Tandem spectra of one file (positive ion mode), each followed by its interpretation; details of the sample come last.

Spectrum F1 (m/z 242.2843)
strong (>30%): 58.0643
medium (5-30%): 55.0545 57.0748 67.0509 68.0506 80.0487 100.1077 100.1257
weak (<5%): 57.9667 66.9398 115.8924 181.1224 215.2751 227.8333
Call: Composition C16H36N+; not identified further. Class: Organonitrogen compounds.
Assigned peaks: 55.0545 C4H7+; 58.0643 C3H8N+

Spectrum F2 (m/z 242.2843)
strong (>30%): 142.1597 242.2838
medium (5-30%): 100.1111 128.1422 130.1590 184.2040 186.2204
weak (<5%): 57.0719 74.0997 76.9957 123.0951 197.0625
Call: [M]+ of C16H36N: Tetrabutylammonium, CCCC[N+](CCCC)(CCCC)CCCC. Class: Organonitrogen compounds.
Chance of each structure for C16H36N [M]+: Tetrabutylammonium, CCCC[N+](CCCC)(CCCC)CCCC (0.95); none of these (0.05)
Assigned peaks: 100.1111 C6H14N+; 128.1422 C8H18N+; 130.1590 C8H20N+; 142.1597 C9H20N+; 186.2204 C12H28N+; 242.2838 precursor

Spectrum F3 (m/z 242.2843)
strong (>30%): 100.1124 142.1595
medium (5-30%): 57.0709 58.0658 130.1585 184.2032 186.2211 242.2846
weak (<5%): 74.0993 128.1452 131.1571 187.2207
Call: [M]+ of C16H36N: Tetrabutylammonium, CCCC[N+](CCCC)(CCCC)CCCC. Class: Organonitrogen compounds.
Chance of each structure for C16H36N [M]+: Tetrabutylammonium, CCCC[N+](CCCC)(CCCC)CCCC (0.94); none of these (0.06)
Assigned peaks: 57.0709 C4H9+ from *CCCC; 58.0658 C3H8N+; 100.1124 C6H14N+; 130.1585 C8H20N+; 142.1595 C9H20N+; 186.2211 C12H28N+; 242.2846 precursor

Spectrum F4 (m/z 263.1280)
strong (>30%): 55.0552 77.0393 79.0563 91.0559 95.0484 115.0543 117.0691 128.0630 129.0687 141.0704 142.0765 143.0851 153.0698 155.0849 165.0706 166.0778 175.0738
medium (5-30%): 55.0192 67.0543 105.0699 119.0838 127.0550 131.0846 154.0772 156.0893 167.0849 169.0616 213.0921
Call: Likely formula C15H18O4 ([M+H]+, ion C15H19O4+). Class: Prenol lipids.
Assigned peaks: 55.0552 C4H7+; 67.0543 C5H7+; 77.0393 C6H5+; 95.0484 C6H7O+; 105.0699 C8H9+; 115.0543 C9H7+; 117.0691 C9H9+; 127.0550 C10H7+; 128.0630 C10H8+•; 129.0687 C10H9+; 131.0846 C10H11+; 141.0704 C11H9+; 142.0765 C11H10+•; 143.0851 C11H11+; 153.0698 C12H9+; 154.0772 C12H10+•; 155.0849 C12H11+; 165.0706 C13H9+; 166.0778 C13H10+•; 167.0849 C13H11+; 213.0921 C14H13O2+

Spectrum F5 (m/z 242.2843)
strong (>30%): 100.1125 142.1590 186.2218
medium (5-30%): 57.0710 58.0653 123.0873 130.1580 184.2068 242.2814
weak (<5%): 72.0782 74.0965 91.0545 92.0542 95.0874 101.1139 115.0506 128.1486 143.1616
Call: [M]+ of C16H36N: Tetrabutylammonium, CCCC[N+](CCCC)(CCCC)CCCC. Class: Organonitrogen compounds.
Chance of each structure for C16H36N [M]+: Tetrabutylammonium, CCCC[N+](CCCC)(CCCC)CCCC (0.93); none of these (0.07)
Assigned peaks: 57.0710 C4H9+ from *CCCC; 58.0653 C3H8N+; 100.1125 C6H14N+; 130.1580 C8H20N+; 142.1590 C9H20N+; 184.2068 C12H26N+; 186.2218 C12H28N+; 242.2814 precursor

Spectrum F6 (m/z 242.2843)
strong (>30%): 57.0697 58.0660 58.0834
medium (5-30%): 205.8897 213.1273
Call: Composition C16H36N+; not identified further. Class: Organonitrogen compounds.
Assigned peaks: 57.0697 C4H9+; 58.0660 C3H8N+

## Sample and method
Source: Sarcandra glabra
Mass spectrometer: 6520B Q-TOF LC/MS
Preparation in this study: Purified compound standards analysed by LC-MS/MS on an Agilent 6520B Q-TOF in positive ion mode.
Material: lindenane sesquiterpenoid standard, formula C15H18O4
Run type: standard
Study: Lindenane sesquiterpenoids from Sarcandra glabra
Accession: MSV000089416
